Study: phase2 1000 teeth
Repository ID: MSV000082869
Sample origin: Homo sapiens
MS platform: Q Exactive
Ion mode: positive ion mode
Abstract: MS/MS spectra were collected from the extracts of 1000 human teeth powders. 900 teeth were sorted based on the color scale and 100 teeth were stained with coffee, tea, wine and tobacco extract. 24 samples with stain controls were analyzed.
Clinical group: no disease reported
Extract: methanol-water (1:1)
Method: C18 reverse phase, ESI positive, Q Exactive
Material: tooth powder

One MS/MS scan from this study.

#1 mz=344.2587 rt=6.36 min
tall (> 50 %): 176.1435 [C12H18N+],344.2590 [C22H34NO2+ precursor]
medium (10–50 %): 164.1435 [C11H18N+]
short (≤ 10 %): 81.0701,95.0855,108.0807,109.1011,113.0598,121.1012 [C9H13+],130.0861,141.0913 [C8H13O2+],327.2911

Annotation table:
1 (344.2587): Ion formula C22H34NO2+; adduct and structure open.
Ranked candidates for C22H33NO2 [M+H]+: CC12CCC(C(=CNCC3C(=O)C4(C)CCC3C4(C)C)C1=O)C2(C)C (16%); CCOC(=O)C1(C)CCCC2(C)C3CC=C(C)CC3(CC#N)CCC12 (4%); not listed (80%)
